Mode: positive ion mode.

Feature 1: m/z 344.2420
{"peak_list": [[302.0179, 45.7], [217.0301, 16.8], [174.0110, 13.0], [125.0966, 9.9, "C8H13O+"], [123.0812, 10.6, "C8H11O+"], [121.1022, 19.4], [112.0994, 100.0], [109.0659, 18.5], [99.0814, 17.7, "C6H11O+"], [97.0657, 14.9, "C6H9O+"], [95.0863, 18.5, "C7H11+"], [93.0705, 12.8, "C7H9+"], [86.0324, 13.5], [85.0656, 12.8, "C5H9O+"], [85.0283, 51.4, "C4H5O2+"], [81.0706, 39.7, "C6H9+"], [79.0550, 13.0, "C6H7+"], [71.0497, 10.4, "C4H7O+"], [70.0658, 11.7, "C4H8N+"], [69.0706, 12.9, "C5H9+"], [67.0550, 18.2, "C5H7+"], [57.0343, 12.4, "C3H5O+"]]}
Assignment: [M+H]+ of CAR 11:1;O, C18H33NO5 (rule-based lipid annotation). RT = 4.1 min

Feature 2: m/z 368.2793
{"peak_list": [[368.2792, 43.4, "C21H38NO4+ (precursor)"], [348.6560, 2.3], [339.6517, 2.2], [269.1386, 8.0], [207.1744, 2.1], [189.1638, 4.7, "C14H21+ (C7H17NO4 lost)"], [147.1168, 2.1], [144.1020, 3.2], [133.1012, 2.4], [123.1166, 3.3], [119.0855, 2.4], [115.0391, 2.4], [109.1011, 4.1, "C8H13+"], [95.0854, 4.2, "C7H11+"], [86.0316, 4.6], [85.0284, 100.0, "C4H5O2+"], [83.0856, 2.1], [81.0700, 5.0, "C6H9+"], [69.0701, 3.3], [67.0545, 2.7], [60.0811, 15.3, "C3H10N+"], [55.0547, 2.1]]}
Assignment: Composition C21H38NO4+; not identified further. Class: Fatty Acyls. RT = 4.4 min

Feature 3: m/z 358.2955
{"peak_list": [[358.2948, 42.3, "C20H40NO4+ (precursor)"], [300.2285, 2.2], [299.2213, 8.3, "C17H31O4+ (C3H9N lost)"], [86.0325, 5.2], [85.0283, 100.0, "C4H5O2+"], [71.0862, 2.1], [60.0811, 7.9, "C3H10N+"], [57.0706, 4.7, "C4H9+"]]}
Assignment: [M+H]+ of CAR 13:0, C20H39NO4 (rule-based lipid annotation). RT = 4.6 min

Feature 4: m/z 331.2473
{"peak_list": [[308.8734, 20.5], [296.2297, 34.3], [295.2255, 100.0, "C18H31O3+ (2 H2O lost)"], [278.2232, 19.1, "C18H30O2+•"], [277.2150, 61.1, "C18H29O2+ (3 H2O lost)"], [189.1148, 21.9], [185.1176, 36.3, "C10H17O3+ (C8H18O2 lost)"], [165.1295, 21.9], [139.1134, 27.3], [125.0975, 17.9], [123.1182, 24.1], [121.1023, 26.9], [113.0959, 61.2, "C7H13O+"], [109.1022, 20.0], [107.0865, 16.4], [97.1019, 21.6, "C7H13+"], [95.0853, 28.4, "C7H11+"], [91.0548, 17.2, "C7H7+"], [85.1013, 48.2, "C6H13+"], [85.0283, 56.9, "C4H5O2+"], [81.0705, 24.5, "C6H9+"], [69.0706, 18.0, "C5H9+"]]}
Assignment: Ion C18H35O5+, likely [M+H]+ of C18H34O5; structure open. RT = 4.1 min

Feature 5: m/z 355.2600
{"peak_list": [[355.2632, 100.0, "C24H35O2+ (precursor)"], [275.2033, 13.8], [247.1726, 15.7], [199.1511, 16.7], [175.1505, 14.7], [173.1351, 14.1], [161.1346, 32.2], [159.1168, 31.4, "C12H15+ (C12H20O2 lost)"], [149.1342, 14.5], [147.1172, 24.9, "C11H15+"], [145.1011, 30.0, "C11H13+"], [135.1185, 21.4], [133.1012, 28.1, "C10H13+"], [121.1012, 23.2, "C9H13+"], [119.0868, 22.9], [109.1024, 16.7], [107.0854, 38.4, "C8H11+"], [105.0697, 21.1, "C8H9+"], [95.0855, 28.9, "C7H11+"], [93.0698, 36.1, "C7H9+"], [85.0284, 53.1, "C4H5O2+"], [81.0698, 39.7, "C6H9+"]]}
Assignment: Composition C24H35O2+; not identified further. Class: Steroids and steroid derivatives. RT = 4.5 min.
Ranked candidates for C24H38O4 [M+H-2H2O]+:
- CC(CCC(=O)O)=C1CCC2C3C(O)CC4CC(O)CCC4(C)C3CCC12C, p=7%
- CC(C=CC(=O)O)C1CCC2C3CC(O)C4CC(O)CCC4(C)C3CCC12C (in silico), p=3%
- something else, p=90%

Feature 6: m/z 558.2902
{"peak_list": [[473.1886, 22.5, "C21H31NO11+•"], [455.1854, 8.8], [348.2243, 27.2], [347.2211, 100.0, "C21H31O4+"], [330.2137, 12.5], [329.2101, 48.2, "C21H29O3+"], [311.2007, 17.6], [217.1252, 9.3], [213.9725, 8.1], [205.1224, 12.8, "C13H17O2+"], [204.1130, 7.0], [203.1068, 37.9, "C13H15O2+"], [195.9615, 9.2], [190.9534, 14.9], [189.0932, 6.8], [177.1273, 11.3, "C12H17O+"], [177.0914, 10.3, "C11H13O2+"], [172.9427, 14.5], [166.0963, 9.2], [165.0909, 82.4, "C10H13O2+"], [159.1189, 9.2], [91.0541, 27.6, "C7H7+"]]}
Assignment: Composition C27H44NO11+; not identified further. RT = 4.0 min

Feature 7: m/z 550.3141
{"peak_list": [[550.3126, 14.1, "C26H49NO9P+ (precursor)"], [185.0772, 6.5], [184.0733, 100.0, "C5H15NO4P+"], [124.9997, 7.5, "C2H6O4P+"], [105.1113, 5.2], [104.1068, 79.3, "C5H14NO+"], [86.0963, 15.6, "C5H12N+"], [60.0815, 4.9, "C3H10N+"]]}
Assignment: Composition C26H49NO9P+; not identified further. Class: Glycerophospholipids. RT = 4.1 min

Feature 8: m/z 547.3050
{"peak_list": [[443.1266, 5.4], [425.1154, 8.5], [415.3049, 31.2], [414.3008, 100.0, "C23H44NO3S+ (C3H3NO5 lost)"], [373.7772, 5.6], [345.1572, 29.7, "C13H29O8S+"], [339.2701, 14.7], [322.2674, 6.8], [275.9552, 5.6], [252.9375, 24.1], [234.9503, 18.4], [229.9435, 7.0], [215.1819, 5.4, "C13H27S+"], [211.9312, 52.7], [210.9372, 5.3], [201.1656, 7.3], [184.0753, 8.8, "C12H10NO+"], [158.0840, 6.3], [154.9915, 10.9, "C5H3N2O2S+"], [131.9758, 26.1, "C3H2NO3S+"], [113.9649, 57.8, "C3NO2S+"], [76.0398, 12.6, "C2H6NO2+"]]}
Assignment: Ion C26H47N2O8S+, likely [M+NH4]+ of C26H43NO8S; structure open. Class: Steroids and steroid derivatives. RT = 3.9 min.
Ranked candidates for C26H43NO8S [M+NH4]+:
- CC(CCC(=O)NCC(=O)O)C1CCC2C3C(O)CC4CC(OS(=O)(=O)O)CCC4(C)C3CCC12C, p=13%
- glycochenodeoxycholic acid 7-sulfate, CC(CCC(=O)NCC(=O)O)C1CCC2C3C(OS(=O)(=O)O)CC4CC(O)CCC4(C)C3CCC12C, p=7%
- glycodeoxycholic acid 3-sulfate, CC(CCC(=O)NCC(=O)O)C1CCC2C3CCC4CC(OS(=O)(=O)O)CCC4(C)C3CC(O)C12C, p=4%
- something else, p=76%

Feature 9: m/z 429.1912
{"peak_list": [[184.0754, 2.7], [149.0604, 4.2, "C9H9O2+"], [147.0652, 11.5, "C6H11O4+"], [135.0819, 8.4], [134.0694, 5.5], [133.0647, 62.4, "C9H9O+"], [129.0553, 2.6], [120.0887, 12.1], [119.0855, 100.0, "C9H11+"], [111.0444, 3.8], [107.0864, 5.7, "C8H11+"], [105.0707, 2.1], [85.0289, 2.8], [83.0497, 3.3], [81.0338, 2.8], [69.0337, 22.5, "C4H5O+"]]}
Assignment: Composition C24H29O7+; not identified further. RT = 4.3 min

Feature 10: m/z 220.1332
{"peak_list": [[220.1328, 78.2, "C13H18NO2+ (precursor)"], [203.1440, 8.5], [198.0025, 6.4], [175.1505, 25.0], [175.1345, 12.1, "C12H17N+•"], [174.9871, 6.8], [174.1277, 100.0, "C12H16N+ (CH2O2 lost)"], [169.9782, 4.7], [161.1335, 13.6], [152.0232, 4.8], [146.9624, 4.4], [121.1021, 5.5, "C9H13+ (C4H5NO2 lost)"], [119.0864, 7.4, "C9H11+ (C4H7NO2 lost)"], [109.1020, 6.5, "C8H13+ (C5H5NO2 lost)"], [109.0656, 5.7, "C7H9O+ (C6H9NO lost)"], [107.0858, 15.3, "C8H11+ (C5H7NO2 lost)"], [105.0707, 6.4, "C8H9+ (C5H9NO2 lost)"], [95.0862, 6.4, "C7H11+ (C6H7NO2 lost)"], [93.0702, 4.4, "C7H9+ (C6H9NO2 lost)"], [90.9765, 43.0], [81.0706, 5.3, "C6H9+ (C7H9NO2 lost)"], [67.0549, 4.6, "C5H7+ (C8H11NO2 lost)"]]}
Assignment: Ion C13H18NO2+, likely [M+H]+ of C13H17NO2; structure open. RT = 4.2 min.
Ranked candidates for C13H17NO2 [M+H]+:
- Pethidinic acid, CN1CCC(C(=O)O)(c2ccccc2)CC1, p=14%
- something else, p=86%

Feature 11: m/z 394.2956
{"peak_list": [[394.2952, 69.6, "C23H40NO4+ (precursor)"], [259.1710, 2.9], [215.1817, 2.8], [191.1819, 6.1], [184.0752, 3.0], [157.0516, 8.6], [144.1035, 6.4], [135.1184, 6.2], [123.1181, 2.3], [121.1026, 7.4], [109.1021, 2.7], [107.0865, 7.7, "C8H11+"], [95.0853, 8.9, "C7H11+"], [93.0706, 9.5, "C7H9+"], [86.0325, 5.8], [85.0283, 100.0, "C4H5O2+"], [81.0707, 9.0, "C6H9+"], [79.0548, 2.3], [69.0703, 4.1, "C5H9+"], [67.0546, 4.4, "C5H7+"], [60.0812, 22.7, "C3H10N+"], [55.0550, 2.1]]}
Assignment: Composition C23H40NO4+; not identified further. Class: Fatty Acyls. RT = 4.7 min

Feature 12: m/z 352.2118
{"peak_list": [[352.2124, 11.5, "C19H30NO5+ (precursor)"], [335.2086, 3.5], [334.2004, 10.3, "C19H28NO4+ (H2O lost)"], [307.2084, 16.5], [306.2052, 83.5, "C18H28NO3+ (CH2O2 lost)"], [306.1722, 4.0], [230.1437, 3.8], [195.1379, 16.7, "C12H19O2+ (C7H11NO3 lost)"], [177.1297, 3.7], [151.1499, 2.8], [149.1343, 3.6], [139.0771, 2.6], [117.0749, 2.3], [116.0705, 36.3, "C5H10NO2+"], [109.1022, 3.9], [76.0393, 7.0, "C2H6NO2+"], [71.0687, 5.9], [70.0653, 100.0, "C4H8N+"], [57.0706, 3.2]]}
Assignment: Ion C19H30NO5+, likely [M+H]+ of C19H29NO5; structure open. Class: Carboxylic acids and derivatives. RT = 3.9 min

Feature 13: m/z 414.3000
{"peak_list": [[414.3003, 74.1, "C26H40NO3+ (precursor)"], [339.2676, 40.6, "C24H35O+ (C2H5NO2 lost)"], [321.2563, 33.8, "C24H33+ (C2H7NO3 lost)"], [215.1790, 35.4, "C16H23+ (C10H17NO3 lost)"], [201.1637, 55.5, "C15H21+"], [189.1638, 16.7, "C14H21+"], [177.1272, 17.7, "C12H17O+"], [175.1481, 29.1, "C13H19+"], [161.1320, 27.8, "C12H17+"], [159.1166, 19.1, "C12H15+"], [158.0809, 40.3, "C7H12NO3+"], [149.1343, 21.9], [147.1167, 25.3, "C11H15+"], [135.1168, 25.0, "C10H15+"], [133.1010, 26.6, "C10H13+"], [121.1011, 21.4, "C9H13+"], [109.1010, 21.0, "C8H13+"], [107.0854, 31.8, "C8H11+"], [105.0696, 16.2, "C8H9+"], [95.0854, 22.2, "C7H11+"], [81.0699, 27.3, "C6H9+"], [76.0394, 100.0, "C2H6NO2+"]]}
Assignment: Composition C26H40NO3+; not identified further. Class: Steroids and steroid derivatives. May be an in-source fragment. RT = 4.3 min

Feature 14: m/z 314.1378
{"peak_list": [[287.1150, 15.0, "C16H17NO4+•"], [286.1067, 53.4, "C16H16NO4+ (C2H4 lost)"], [269.1034, 16.6, "C16H15NO3+•"], [268.9139, 4.6], [268.0960, 100.0, "C16H14NO3+ (C2H6O lost)"], [250.9033, 6.3], [171.0318, 3.6], [149.0604, 4.4, "C9H9O2+ (C9H11NO2 lost)"], [133.9709, 2.7], [133.0665, 12.2], [95.0861, 4.9, "C7H11+"], [95.0499, 2.6], [84.9605, 4.3], [83.0862, 2.8], [81.0704, 2.9], [69.0708, 2.6]]}
Assignment: Composition C18H20NO4+; not identified further. Class: Coumarins and derivatives. RT = 4.6 min

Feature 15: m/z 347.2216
{"peak_list": [[347.2212, 20.4, "C21H31O4+ (precursor)"], [330.2135, 8.2], [329.2104, 33.0, "C21H29O3+ (H2O lost)"], [311.1997, 14.4, "C21H27O2+ (2 H2O lost)"], [295.2256, 8.1], [217.1255, 11.1], [205.1226, 11.2, "C13H17O2+ (C8H14O2 lost)"], [204.1131, 10.1, "C13H16O2+•"], [203.1067, 50.6, "C13H15O2+ (C8H16O2 lost)"], [199.1116, 8.2, "C14H15O+ (C7H16O3 lost)"], [191.1093, 8.9], [189.0910, 8.4, "C12H13O2+ (C9H18O2 lost)"], [177.1273, 12.4, "C12H17O+ (C9H14O3 lost)"], [177.0912, 15.9, "C11H13O2+ (C10H18O2 lost)"], [175.1143, 7.8], [166.0941, 13.6], [165.0909, 100.0, "C10H13O2+ (C11H18O2 lost)"], [159.1189, 7.0], [149.0981, 10.7], [95.0854, 9.8, "C7H11+"], [93.0698, 7.4, "C7H9+"], [81.0698, 9.4, "C6H9+"]]}
Assignment: Composition C21H31O4+; not identified further. RT = 4.0 min

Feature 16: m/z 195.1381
{"peak_list": [[195.1407, 24.6], [172.9797, 12.5], [167.1427, 35.4, "C11H19O+ (CO lost)"], [153.0911, 10.5, "C9H13O2+ (C3H6 lost)"], [151.1481, 19.2, "C11H19+ (CO2 lost)"], [149.9612, 14.8], [149.1324, 52.8, "C11H17+ (CH2O2 lost)"], [139.0755, 28.1, "C8H11O2+ (C4H8 lost)"], [135.0439, 16.5], [131.9740, 22.0], [125.0960, 22.9, "C8H13O+ (C4H6O lost)"], [123.1168, 11.6, "C9H15+ (C3H4O2 lost)"], [113.9636, 37.6], [111.0803, 41.3, "C7H11O+ (C5H8O lost)"], [109.9587, 17.2], [109.1011, 100.0, "C8H13+ (C4H6O2 lost)"], [107.0854, 16.1, "C8H11+ (C4H8O2 lost)"], [95.0854, 36.4, "C7H11+ (C5H8O2 lost)"], [93.0697, 12.4, "C7H9+ (C5H10O2 lost)"], [83.0856, 11.4, "C6H11+ (C6H8O2 lost)"], [67.0543, 10.4, "C5H7+ (C7H12O2 lost)"], [57.0702, 73.4, "C4H9+ (C8H10O2 lost)"]]}
Assignment: Composition C12H19O2+; not identified further. RT = 4.0 min

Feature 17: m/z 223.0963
{"peak_list": [[200.9721, 18.0], [199.9966, 9.3], [178.0582, 4.7], [177.9563, 14.2], [177.0545, 23.4, "C10H9O3+ (C2H6O lost)"], [176.9830, 9.6], [174.9953, 3.4], [159.9687, 6.0], [156.9844, 4.5], [155.9745, 21.6], [153.9610, 2.7], [150.0265, 11.7], [149.0232, 100.0, "C8H5O3+ (C4H10O lost)"], [141.9587, 6.1], [137.9655, 2.4], [131.9756, 2.8], [113.9638, 6.9]]}
Assignment: C12H14O4, seen as [M+H]+; assigned to Diethyl phthalate, CCOC(=O)c1ccccc1C(=O)OCC. Class: Benzene and substituted derivatives. RT = 4.2 min.
Ranked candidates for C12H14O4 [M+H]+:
- Diethyl phthalate, CCOC(=O)c1ccccc1C(=O)OCC, p=93%
- something else, p=7%

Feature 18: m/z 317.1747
{"peak_list": [[317.1738, 100.0, "C19H25O4+ (precursor)"], [299.1657, 4.6, "C19H23O3+ (H2O lost)"], [220.1062, 2.6], [219.1016, 19.9, "C13H15O3+ (C6H10O lost)"], [211.9856, 2.1], [180.0759, 9.7], [179.0702, 70.9, "C10H11O3+ (C9H14O lost)"], [175.1127, 2.6], [161.0617, 2.8], [151.0764, 4.2], [148.8723, 2.4], [147.1186, 2.1], [133.0663, 10.4], [123.1184, 2.7], [113.0597, 20.6, "C6H9O2+"], [109.1017, 2.9, "C8H13+"], [105.0706, 3.3, "C8H9+"], [97.1018, 2.1], [95.0861, 4.0, "C7H11+"], [81.0704, 8.2, "C6H9+"], [69.0703, 3.6, "C5H9+"], [57.0705, 5.0, "C4H9+"]]}
Assignment: Ion C19H25O4+, likely [M+H]+ of C19H24O4; structure open. RT = 4.6 min

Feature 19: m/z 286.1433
{"peak_list": [[286.1428, 71.8, "C17H20NO3+ (precursor)"], [268.2999, 5.9], [202.0582, 14.7], [201.0547, 100.0, "C12H9O3+ (C5H11N lost)"], [173.0620, 3.4], [171.0462, 3.3], [143.0510, 4.4], [135.0441, 15.5, "C8H7O2+ (C9H13NO lost)"], [112.0758, 5.7, "C6H10NO+ (C11H10O2 lost)"], [86.0971, 3.2, "C5H12N+"], [84.0816, 3.1, "C5H10N+ tetrahydropyridinium (piperidine type)"], [69.0706, 3.3]]}
Assignment: Level 2: Piperine | C17H19NO3 | [M+H]+ | O=C(C=CC=Cc1ccc2c(c1)OCO2)N1CCCCC1. Belongs to Alkaloids and derivatives. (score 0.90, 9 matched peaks). RT = 4.5 min

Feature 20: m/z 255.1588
{"peak_list": [[255.1583, 8.9, "C14H23O4+ (precursor)"], [196.1412, 17.1], [195.1378, 100.0, "C12H19O2+ (C2H4O2 lost)"], [193.1586, 3.8], [191.1429, 4.1, "C13H19O+ (CH2O2 + H2O lost)"], [175.1480, 2.4], [167.1428, 8.9, "C11H19O+ (C3H4O3 lost)"], [153.0907, 2.6], [151.1479, 11.9, "C11H19+ (C3H4O4 lost)"], [149.1323, 11.6, "C11H17+ (C3H6O4 lost)"], [139.0753, 13.5, "C8H11O2+ (C6H12O2 lost)"], [137.0961, 6.6, "C9H13O+ (C5H10O3 lost)"], [135.0803, 3.8], [125.0960, 4.5, "C8H13O+ (C6H10O3 lost)"], [123.1167, 2.2], [111.0803, 2.9], [109.1011, 17.9, "C8H13+ (C6H10O4 lost)"], [107.0853, 2.4], [95.0853, 4.5, "C7H11+ (C7H12O4 lost)"], [57.0702, 8.5, "C4H9+ (C10H14O4 lost)"]]}
Assignment: Ion C14H23O4+, likely [M+H]+ of C14H22O4; structure open. RT = 4.0 min

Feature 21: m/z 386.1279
{"peak_list": [[386.1276, 100.0, "C18H20N5O3S+ (precursor)"], [369.2480, 1.4], [320.1557, 5.0], [311.0848, 3.7, "C17H15N2O2S+ (CH5N3O lost)"], [293.0739, 4.1, "C17H13N2OS+ (CH7N3O2 lost)"], [232.1297, 3.8], [231.1236, 28.6, "C12H15N4O+ (C6H5NO2S lost)"], [230.1152, 22.7, "C12H14N4O+•"], [229.1079, 46.8, "C12H13N4O+ (C6H7NO2S lost)"], [215.0960, 3.8, "C8H15N4OS+ (C10H5NO2 lost)"], [212.1212, 3.4], [197.0855, 1.0], [184.0758, 1.0], [173.0969, 1.2], [171.0810, 1.0], [157.0496, 1.2], [156.0111, 7.2, "C6H6NO2S+"], [145.0502, 1.0], [121.0648, 15.6, "C8H9O+"], [108.0456, 3.8], [106.0664, 3.8], [85.0285, 7.6, "C4H5O2+"]]}
Assignment: Ion C18H20N5O3S+, likely [M+H]+ of C18H19N5O3S; structure open. RT = 4.4 min

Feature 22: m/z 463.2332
{"peak_list": [[288.2028, 12.5], [287.1994, 57.6, "C19H27O2+ (C6H8O6 lost)"], [285.1839, 5.5, "C19H25O2+ (C6H10O6 lost)"], [271.2047, 6.6, "C19H27O+ (C6H8O7 lost)"], [245.1530, 16.4, "C16H21O2+"], [231.1383, 6.3, "C15H19O2+"], [217.1220, 23.8, "C14H17O2+"], [206.1255, 11.7], [205.1222, 83.5, "C13H17O2+"], [192.1100, 13.4], [191.1066, 100.0, "C12H15O2+"], [165.0908, 13.4, "C10H13O2+"], [163.0773, 7.3], [159.0285, 9.9, "C6H7O5+"], [149.0598, 9.4, "C9H9O2+"], [142.0235, 6.2], [141.0182, 79.8, "C6H5O4+"], [131.0339, 9.8, "C5H7O4+"], [113.0231, 11.0, "C5H5O3+"], [95.0129, 6.6, "C5H3O2+"], [85.0284, 19.2, "C4H5O2+"], [73.0287, 5.7, "C3H5O2+"]]}
Assignment: Composition C25H35O8+; not identified further. RT = 4.5 min

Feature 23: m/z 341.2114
{"peak_list": [[341.2158, 38.9], [200.0942, 17.6], [191.0715, 13.8], [159.1181, 9.8], [151.0401, 18.4], [149.1340, 10.4], [147.0824, 26.9], [145.1024, 10.5], [135.1167, 41.9, "C10H15+"], [133.0665, 29.4], [121.1011, 40.9, "C9H13+"], [119.0866, 9.5], [109.1022, 19.3], [107.0865, 29.4], [107.0497, 10.1, "C7H7O+"], [95.0855, 49.3, "C7H11+"], [93.0699, 51.3, "C7H9+"], [91.0550, 22.6, "C7H7+"], [85.0284, 100.0, "C4H5O2+"], [81.0699, 41.7, "C6H9+"], [79.0550, 18.7, "C6H7+"], [67.0550, 28.1, "C5H7+"]]}
Assignment: Composition C22H29O3+; not identified further. RT = 3.9 min

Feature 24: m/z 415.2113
{"peak_list": [[393.8676, 7.4], [375.8590, 21.6], [365.8721, 7.4], [363.3681, 4.0], [357.2821, 5.8], [347.8627, 21.7], [323.2753, 5.1], [231.8063, 4.1], [214.0064, 4.4], [133.0657, 6.4, "C9H9O+"], [123.1174, 3.9], [120.0896, 8.2], [119.0854, 100.0, "C9H11+"], [95.0859, 14.2, "C7H11+"], [85.0292, 20.0, "C4H5O2+"], [81.0704, 5.9, "C6H9+"], [76.0398, 7.0], [64.0760, 3.1], [60.9398, 3.1]]}
Assignment: Composition C24H31O6+; not identified further. RT = 4.6 min.
Ranked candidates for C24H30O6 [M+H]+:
- Austinoneol, C=C1C2(C)CC3=C(C)C4(C=CC(=O)OC4(C)C)CCC3(C)C1(C(=O)OC)C(=O)C2O, p=41%
- something else, p=59%

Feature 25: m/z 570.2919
{"peak_list": [[343.2262, 39.9, "C22H31O3+"], [342.2198, 32.9, "C25H28N+"], [341.2106, 100.0, "C22H29O3+"], [323.2061, 42.4, "C15H31O7+"], [191.0729, 19.7, "C14H9N+•"], [151.0409, 31.0], [147.0806, 35.4, "C10H11O+"], [135.1185, 33.6], [133.1026, 11.8], [133.0665, 22.1], [131.0869, 9.1], [123.1179, 10.9], [121.1014, 45.4, "C9H13+"], [109.1023, 22.7], [107.0868, 27.8], [105.0707, 10.6, "C8H9+"], [95.0864, 22.2, "C7H11+"], [93.0706, 28.2, "C7H9+"], [91.0546, 10.8, "C7H7+"], [81.0706, 30.4, "C6H9+"], [79.0546, 12.2, "C6H7+"], [67.0551, 22.2, "C5H7+"]]}
Assignment: Composition C28H44NO11+; not identified further. RT = 3.9 min

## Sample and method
Organism: Homo sapiens
Instrument: Q Exactive
Preparation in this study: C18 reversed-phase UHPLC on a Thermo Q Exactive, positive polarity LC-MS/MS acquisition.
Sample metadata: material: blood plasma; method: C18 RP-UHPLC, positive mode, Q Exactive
Data set: ONR HumanStudy
Keywords: Sleep
